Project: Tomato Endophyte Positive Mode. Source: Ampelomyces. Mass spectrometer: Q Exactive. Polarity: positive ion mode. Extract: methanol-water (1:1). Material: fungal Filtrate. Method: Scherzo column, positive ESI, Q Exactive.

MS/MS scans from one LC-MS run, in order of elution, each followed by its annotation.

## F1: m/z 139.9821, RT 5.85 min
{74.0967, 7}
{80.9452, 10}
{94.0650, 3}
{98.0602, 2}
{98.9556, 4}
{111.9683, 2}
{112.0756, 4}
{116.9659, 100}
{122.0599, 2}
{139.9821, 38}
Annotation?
Unassigned.

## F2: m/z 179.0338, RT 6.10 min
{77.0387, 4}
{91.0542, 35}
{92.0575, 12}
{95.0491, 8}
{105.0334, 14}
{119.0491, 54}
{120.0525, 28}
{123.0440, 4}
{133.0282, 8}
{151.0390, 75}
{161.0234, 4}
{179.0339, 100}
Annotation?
The ion is C9H7O4+. (p = 1.00).
Assigned peaks: 179.0339 C9H7O4+ precursor; 161.0234 C9H5O3+; 151.0390 C8H7O3+; 133.0282 C8H5O2+; 123.0440 C7H7O2+; 105.0334 C7H5O+; 95.0491 C6H7O+; 91.0542 C7H7+; 77.0387 C6H5+

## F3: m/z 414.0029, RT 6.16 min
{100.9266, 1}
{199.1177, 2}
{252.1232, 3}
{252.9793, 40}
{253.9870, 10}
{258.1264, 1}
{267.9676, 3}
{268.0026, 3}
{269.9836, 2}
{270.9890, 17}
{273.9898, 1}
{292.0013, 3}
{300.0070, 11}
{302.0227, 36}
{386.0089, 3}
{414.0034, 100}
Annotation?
No confident match or formula.

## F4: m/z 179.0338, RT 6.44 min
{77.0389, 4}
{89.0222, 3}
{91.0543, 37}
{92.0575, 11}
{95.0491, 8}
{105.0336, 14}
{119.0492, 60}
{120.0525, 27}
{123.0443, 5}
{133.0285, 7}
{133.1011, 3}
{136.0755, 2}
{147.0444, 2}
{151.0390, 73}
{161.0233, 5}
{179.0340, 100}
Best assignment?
The ion is C9H7O4+. (p = 1.00).
Assigned peaks: 179.0340 C9H7O4+ precursor; 161.0233 C9H5O3+; 151.0390 C8H7O3+; 133.0285 C8H5O2+; 123.0443 C7H7O2+; 105.0336 C7H5O+; 95.0491 C6H7O+; 91.0543 C7H7+; 77.0389 C6H5+

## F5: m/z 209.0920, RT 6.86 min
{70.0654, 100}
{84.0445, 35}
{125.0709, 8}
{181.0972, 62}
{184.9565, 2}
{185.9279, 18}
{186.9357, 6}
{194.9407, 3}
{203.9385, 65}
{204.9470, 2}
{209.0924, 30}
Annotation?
The ion is C10H13N2O3+. Class: Carboxylic acids and derivatives. (p = 0.99).
Candidates, with the chance of each: 0.50 Cyclo(Pro-Glu), O=C(O)CCC1NC(=O)C2CCCN2C1=O as [M+H-H2O]+; 0.08 1,7-diazatricyclo[7.3.0.03,7]dodecane-2,6,8-trione, O=C1C2CCC(=O)N2C(=O)C2CCCN12 as [M+H]+; 0.42 other
Assigned peaks: 209.0924 C10H13N2O3+ precursor; 181.0972 C9H13N2O2+; 125.0709 C6H9N2O+; 84.0445 C4H6NO+; 70.0654 C4H8N+

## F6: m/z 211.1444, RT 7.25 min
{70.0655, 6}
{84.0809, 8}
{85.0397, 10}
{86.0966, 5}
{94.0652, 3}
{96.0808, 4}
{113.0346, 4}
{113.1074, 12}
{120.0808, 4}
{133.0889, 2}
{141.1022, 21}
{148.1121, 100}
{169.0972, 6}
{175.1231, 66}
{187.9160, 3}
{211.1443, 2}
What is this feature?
Tentative composition C11H19N2O2+. (p = 0.89).
Assigned peaks: 211.1443 C11H19N2O2+ precursor; 175.1231 C11H15N2+; 169.0972 C8H13N2O2+; 148.1121 C10H14N+; 141.1022 C7H13N2O+; 113.1074 C6H13N2+; 113.0346 C4H5N2O2+; 96.0808 C6H10N+; 86.0966 C5H12N+; 85.0397 C3H5N2O+; 84.0809 C5H10N+; 70.0655 C4H8N+

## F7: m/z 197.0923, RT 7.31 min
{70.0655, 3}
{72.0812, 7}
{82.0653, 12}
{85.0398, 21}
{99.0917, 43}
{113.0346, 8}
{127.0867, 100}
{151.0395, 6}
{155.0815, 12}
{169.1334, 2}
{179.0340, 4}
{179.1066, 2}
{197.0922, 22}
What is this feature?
The ion is C9H13N2O3+. (p = 1.00).
Assigned peaks: 197.0922 C9H13N2O3+ precursor; 155.0815 C7H11N2O2+; 151.0395 C8H7O3+; 127.0867 C6H11N2O+; 113.0346 C4H5N2O2+; 99.0917 C5H11N2+; 85.0398 C3H5N2O+; 82.0653 C5H8N+; 72.0812 C4H10N+

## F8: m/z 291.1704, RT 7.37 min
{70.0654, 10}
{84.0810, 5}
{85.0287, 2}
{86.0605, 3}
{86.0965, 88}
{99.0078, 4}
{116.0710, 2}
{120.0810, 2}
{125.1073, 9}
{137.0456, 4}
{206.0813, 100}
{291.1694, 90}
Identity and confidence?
C16H23N2O3+; most likely C16H22N2O3 as [M+H]+. No structure assigned. (p = 0.83).
Candidates for C16H22N2O3 [M+H]+, with the chance of each: 0.10 1-(2,2,4-trimethyl-7-nitro-3H-1-benzofuran-3-yl)piperidine, Cc1ccc([N+](=O)[O-])c2c1C(N1CCCCC1)C(C)(C)O2; 0.90 other
Assigned peaks: 291.1694 C16H23N2O3+ precursor; 206.0813 C11H12NO3+; 125.1073 C7H13N2+; 99.0078 C4H3O3+; 86.0965 C5H12N+; 84.0810 C5H10N+; 70.0654 C4H8N+

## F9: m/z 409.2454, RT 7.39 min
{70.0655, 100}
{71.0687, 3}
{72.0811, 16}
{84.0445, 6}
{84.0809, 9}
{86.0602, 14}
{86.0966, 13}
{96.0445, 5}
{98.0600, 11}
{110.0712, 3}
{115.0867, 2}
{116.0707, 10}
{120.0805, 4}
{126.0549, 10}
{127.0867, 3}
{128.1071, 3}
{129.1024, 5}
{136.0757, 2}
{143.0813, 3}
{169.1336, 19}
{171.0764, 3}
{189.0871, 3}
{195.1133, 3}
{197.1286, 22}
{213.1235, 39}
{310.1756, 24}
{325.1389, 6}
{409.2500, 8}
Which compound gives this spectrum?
C20H33N4O5+; most likely C20H32N4O5 as [M+H]+. No structure assigned. Class: Polypeptides. (p = 0.97).
Candidates for C20H32N4O5 [M+H]+, with the chance of each: 0.22 CC(C)C(N)C(=O)N1CCCC1C(=O)N1CCCC1C(=O)N1CCCC1C(=O)O (in silico); 0.78 other
Assigned peaks: 310.1756 C15H24N3O4+; 213.1235 C10H17N2O3+; 197.1286 C10H17N2O2+; 169.1336 C9H17N2O+; 129.1024 C6H13N2O+; 126.0549 C6H8NO2+; 116.0707 C5H10NO2+; 98.0600 C5H8NO+; 96.0445 C5H6NO+; 86.0966 C5H12N+; 86.0602 C4H8NO+; 84.0809 C5H10N+; 84.0445 C4H6NO+; 72.0811 C4H10N+; 70.0655 C4H8N+

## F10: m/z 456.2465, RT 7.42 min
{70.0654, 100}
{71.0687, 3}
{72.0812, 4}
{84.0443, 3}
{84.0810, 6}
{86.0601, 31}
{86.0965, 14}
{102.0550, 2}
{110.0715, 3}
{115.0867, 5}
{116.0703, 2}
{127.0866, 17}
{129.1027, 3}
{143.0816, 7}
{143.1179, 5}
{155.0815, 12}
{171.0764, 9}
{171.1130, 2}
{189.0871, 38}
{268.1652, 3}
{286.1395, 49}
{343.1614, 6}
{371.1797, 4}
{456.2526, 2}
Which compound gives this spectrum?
C20H34N5O7+; most likely C20H33N5O7 as [M+H]+. No structure assigned. Class: Polypeptides. (p = 0.93).
Assigned peaks: 343.1614 C14H23N4O6+; 286.1395 C12H20N3O5+; 189.0871 C7H13N2O4+; 171.0764 C7H11N2O3+; 155.0815 C7H11N2O2+; 143.1179 C7H15N2O+; 143.0816 C6H11N2O2+; 127.0866 C6H11N2O+; 115.0867 C5H11N2O+; 86.0965 C5H12N+; 86.0601 C4H8NO+; 84.0810 C5H10N+; 72.0812 C4H10N+; 70.0654 C4H8N+

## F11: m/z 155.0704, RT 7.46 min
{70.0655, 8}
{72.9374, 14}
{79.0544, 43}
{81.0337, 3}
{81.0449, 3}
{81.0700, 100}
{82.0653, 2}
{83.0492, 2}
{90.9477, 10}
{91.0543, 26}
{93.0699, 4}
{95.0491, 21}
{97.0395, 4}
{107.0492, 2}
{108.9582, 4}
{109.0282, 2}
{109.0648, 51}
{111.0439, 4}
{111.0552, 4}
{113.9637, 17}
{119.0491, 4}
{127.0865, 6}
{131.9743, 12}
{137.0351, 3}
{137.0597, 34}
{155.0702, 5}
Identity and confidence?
C8H11O3+; most likely C8H10O3 as [M+H]+. No structure assigned. (p = 0.85).
Assigned peaks: 155.0702 C8H11O3+ precursor; 137.0597 C8H9O2+; 119.0491 C8H7O+; 109.0648 C7H9O+; 95.0491 C6H7O+; 91.0543 C7H7+; 81.0700 C6H9+; 79.0544 C6H7+

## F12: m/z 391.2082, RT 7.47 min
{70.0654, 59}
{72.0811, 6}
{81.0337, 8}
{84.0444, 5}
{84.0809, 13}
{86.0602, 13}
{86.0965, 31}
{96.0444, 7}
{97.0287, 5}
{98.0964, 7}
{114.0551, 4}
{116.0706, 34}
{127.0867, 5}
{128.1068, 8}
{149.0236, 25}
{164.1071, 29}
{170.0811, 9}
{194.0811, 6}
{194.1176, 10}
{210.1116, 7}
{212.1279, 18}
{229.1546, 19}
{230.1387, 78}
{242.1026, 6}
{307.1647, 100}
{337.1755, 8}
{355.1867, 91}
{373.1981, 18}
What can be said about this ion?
C17H31N2O8+; most likely C17H30N2O8 as [M+H]+. No structure assigned. Class: Carboxylic acids and derivatives. (p = 0.96).
Candidates for C17H30N2O8 [M+H]+, with the chance of each: 0.15 CC(C)CC(NCC(=O)C(O)C(O)C(O)CO)C(=O)N1CCCC1C(=O)O (in silico); 0.85 other
Assigned peaks: 373.1981 C17H29N2O7+; 355.1867 C17H27N2O6+; 337.1755 C17H25N2O5+; 307.1647 C16H23N2O4+; 242.1026 C11H16NO5+; 230.1387 C11H20NO4+; 229.1546 C11H21N2O3+; 212.1279 C11H18NO3+; 210.1116 C11H16NO3+; 194.1176 C11H16NO2+; 194.0811 C10H12NO3+; 170.0811 C8H12NO3+; 164.1071 C10H14NO+; 149.0236 C8H5O3+; 128.1068 C7H14NO+; 127.0867 C6H11N2O+; 116.0706 C5H10NO2+; 114.0551 C5H8NO2+; 98.0964 C6H12N+; 97.0287 C5H5O2+; 96.0444 C5H6NO+; 86.0965 C5H12N+; 86.0602 C4H8NO+; 84.0809 C5H10N+; 84.0444 C4H6NO+; 81.0337 C5H5O+; 72.0811 C4H10N+; 70.0654 C4H8N+
